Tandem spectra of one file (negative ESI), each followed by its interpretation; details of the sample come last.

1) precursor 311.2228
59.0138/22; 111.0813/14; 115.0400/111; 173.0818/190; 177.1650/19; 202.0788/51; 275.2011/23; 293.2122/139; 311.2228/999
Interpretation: The ion is C18H31O4-. Class: Fatty Acyls. Estimated probability 1.00.

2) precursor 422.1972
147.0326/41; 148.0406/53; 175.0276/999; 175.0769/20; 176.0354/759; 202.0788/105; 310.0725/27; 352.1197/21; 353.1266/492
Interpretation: The ion is C25H28NO5-. Estimated probability 0.99.

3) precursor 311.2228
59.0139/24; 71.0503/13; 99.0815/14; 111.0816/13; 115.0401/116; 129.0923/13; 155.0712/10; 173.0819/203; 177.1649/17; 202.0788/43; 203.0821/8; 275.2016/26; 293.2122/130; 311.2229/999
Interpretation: The ion is C18H31O4-. Class: Fatty Acyls. Estimated probability 1.00.

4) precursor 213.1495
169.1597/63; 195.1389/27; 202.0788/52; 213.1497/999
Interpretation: Likely formula C12H22O3 ([M-H]-, ion C12H21O3-). Estimated probability 0.93.
Possible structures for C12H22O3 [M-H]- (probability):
12-oxododecanoic acid, O=CCCCCCCCCCCC(=O)O (0.07)
11-Oxododecanoic acid, CC(=O)CCCCCCCCCC(=O)O (0.04)
something else (0.89)

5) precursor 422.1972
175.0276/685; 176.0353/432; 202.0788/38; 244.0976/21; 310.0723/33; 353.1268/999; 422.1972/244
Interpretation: The ion is C25H28NO5-. Estimated probability 0.99.

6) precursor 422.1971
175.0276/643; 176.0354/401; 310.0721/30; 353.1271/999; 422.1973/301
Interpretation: The ion is C25H28NO5-. Estimated probability 0.99.

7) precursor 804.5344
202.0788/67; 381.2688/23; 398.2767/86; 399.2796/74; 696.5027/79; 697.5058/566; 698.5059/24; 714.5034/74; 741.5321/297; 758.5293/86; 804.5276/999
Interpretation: No confident match or formula.

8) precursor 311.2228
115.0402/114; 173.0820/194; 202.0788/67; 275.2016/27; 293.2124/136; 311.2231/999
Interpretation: The ion is C18H31O4-. Class: Fatty Acyls. Estimated probability 1.00.

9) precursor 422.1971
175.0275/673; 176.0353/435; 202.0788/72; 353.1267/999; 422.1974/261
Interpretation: Likely formula C25H29NO5 ([M-H]-, ion C25H28NO5-). Estimated probability 0.98.

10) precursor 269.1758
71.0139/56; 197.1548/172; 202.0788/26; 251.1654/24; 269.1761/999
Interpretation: The ion is C15H25O4-. Estimated probability 1.00.

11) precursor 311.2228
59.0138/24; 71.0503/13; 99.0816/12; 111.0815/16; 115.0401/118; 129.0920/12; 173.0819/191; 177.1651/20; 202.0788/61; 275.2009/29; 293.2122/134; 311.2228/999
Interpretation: The ion is C18H31O4-. Class: Fatty Acyls. Estimated probability 1.00.

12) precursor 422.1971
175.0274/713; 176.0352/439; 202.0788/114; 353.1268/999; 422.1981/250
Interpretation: Likely formula C25H29NO5 ([M-H]-, ion C25H28NO5-). Estimated probability 0.98.

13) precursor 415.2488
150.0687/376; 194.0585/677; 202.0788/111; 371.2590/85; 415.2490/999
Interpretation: Likely formula C25H36O5 ([M-H]-, ion C25H35O5-). Class: Prenol lipids. Estimated probability 0.98.
Possible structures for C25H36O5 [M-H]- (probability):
CC(=CCC1(C)C(=O)C(C)=C(O)C(C(=O)O)=C1C)CCC=C(C)CCC1OC1(C)C (0.21)
COC(=O)C1=C(C)C(C)(CC=C(C)CCC=C(C)CCC2OC2(C)C)C(=O)C=C1O (0.04)
CC1=C2OC3(CC2(C)C(C)=C(C(=O)O)C1=O)C(C)CCC1C(C)(C)C(O)CCC13C (0.03)
something else (0.72)

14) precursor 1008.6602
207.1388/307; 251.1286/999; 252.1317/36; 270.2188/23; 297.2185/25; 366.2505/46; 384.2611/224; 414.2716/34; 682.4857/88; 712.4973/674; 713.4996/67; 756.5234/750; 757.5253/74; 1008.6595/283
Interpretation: Not annotated.

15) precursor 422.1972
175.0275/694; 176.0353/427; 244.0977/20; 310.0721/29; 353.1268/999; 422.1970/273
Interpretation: The ion is C25H28NO5-. Estimated probability 0.99.

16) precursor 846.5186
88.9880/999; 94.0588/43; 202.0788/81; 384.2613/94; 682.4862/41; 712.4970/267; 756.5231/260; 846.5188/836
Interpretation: No confident match or formula.

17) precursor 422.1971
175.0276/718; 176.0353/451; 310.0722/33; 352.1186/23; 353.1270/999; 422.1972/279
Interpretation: The ion is C25H28NO5-. Estimated probability 0.99.

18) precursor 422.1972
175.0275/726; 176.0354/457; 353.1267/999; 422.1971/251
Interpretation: Likely formula C25H29NO5 ([M-H]-, ion C25H28NO5-). Estimated probability 0.98.

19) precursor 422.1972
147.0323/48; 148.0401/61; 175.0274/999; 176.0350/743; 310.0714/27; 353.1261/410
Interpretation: The ion is C25H28NO5-. Estimated probability 0.99.

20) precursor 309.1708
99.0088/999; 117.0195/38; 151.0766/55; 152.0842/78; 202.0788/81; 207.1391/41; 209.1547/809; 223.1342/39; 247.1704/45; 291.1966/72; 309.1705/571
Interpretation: The ion is C17H25O5-. Estimated probability 1.00.

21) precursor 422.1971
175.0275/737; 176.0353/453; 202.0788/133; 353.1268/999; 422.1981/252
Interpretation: Likely formula C25H29NO5 ([M-H]-, ion C25H28NO5-). Estimated probability 0.98.

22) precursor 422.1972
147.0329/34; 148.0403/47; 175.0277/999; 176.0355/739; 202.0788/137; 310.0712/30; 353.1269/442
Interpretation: The ion is C25H28NO5-. Estimated probability 0.99.

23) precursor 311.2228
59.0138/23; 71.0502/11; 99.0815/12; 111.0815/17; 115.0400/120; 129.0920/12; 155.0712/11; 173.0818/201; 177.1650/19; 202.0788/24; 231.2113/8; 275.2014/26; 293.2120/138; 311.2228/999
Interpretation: The ion is C18H31O4-. Class: Fatty Acyls. Estimated probability 1.00.

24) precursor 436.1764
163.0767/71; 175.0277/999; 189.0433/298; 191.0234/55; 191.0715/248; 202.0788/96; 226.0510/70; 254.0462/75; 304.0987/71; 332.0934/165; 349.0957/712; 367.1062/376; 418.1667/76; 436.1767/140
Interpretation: Likely formula C25H27NO6 ([M-H]-, ion C25H26NO6-). Estimated probability 0.96.

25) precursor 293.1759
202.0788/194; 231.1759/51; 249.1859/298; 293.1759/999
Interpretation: Likely formula C17H26O4 ([M-H]-, ion C17H25O4-). Estimated probability 0.91.
Possible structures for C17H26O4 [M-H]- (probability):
3,7,11-trimethyl-2,6,10-triene-1,14-tetradecyl dioic acid, CC(=CCCC(C)=CC(=O)O)CCC=C(C)CCC(=O)O (0.07)
C=C1CCC2C(C)(CO)C(O)CCC2(C)C1C=CC(=O)O (0.05)
something else (0.88)

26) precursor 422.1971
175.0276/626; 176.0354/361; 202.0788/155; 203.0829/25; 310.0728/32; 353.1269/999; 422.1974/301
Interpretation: The ion is C25H28NO5-. Estimated probability 0.99.

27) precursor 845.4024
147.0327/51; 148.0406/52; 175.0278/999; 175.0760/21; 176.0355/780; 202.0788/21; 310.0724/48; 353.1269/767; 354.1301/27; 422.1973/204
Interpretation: No confident match or formula.

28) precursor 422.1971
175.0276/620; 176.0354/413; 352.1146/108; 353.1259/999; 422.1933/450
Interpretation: Likely formula C25H29NO5 ([M-H]-, ion C25H28NO5-). Estimated probability 0.98.

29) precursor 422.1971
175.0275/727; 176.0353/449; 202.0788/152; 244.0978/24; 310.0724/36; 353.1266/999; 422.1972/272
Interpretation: The ion is C25H28NO5-. Estimated probability 0.99.

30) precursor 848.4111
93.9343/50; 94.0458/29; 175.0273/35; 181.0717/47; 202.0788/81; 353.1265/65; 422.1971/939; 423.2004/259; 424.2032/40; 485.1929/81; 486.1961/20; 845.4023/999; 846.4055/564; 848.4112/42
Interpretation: No confident match or formula.

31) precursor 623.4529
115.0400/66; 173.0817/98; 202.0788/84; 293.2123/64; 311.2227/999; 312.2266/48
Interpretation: The ion is C36H63O8-. Class: Fatty Acyls. Estimated probability 0.98.

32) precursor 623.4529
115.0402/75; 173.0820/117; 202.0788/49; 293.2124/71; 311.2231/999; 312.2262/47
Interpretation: The ion is C36H63O8-. Class: Fatty Acyls. Estimated probability 0.98.

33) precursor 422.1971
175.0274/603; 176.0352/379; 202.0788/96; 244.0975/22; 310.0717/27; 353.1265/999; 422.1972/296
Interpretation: The ion is C25H28NO5-. Estimated probability 0.99.
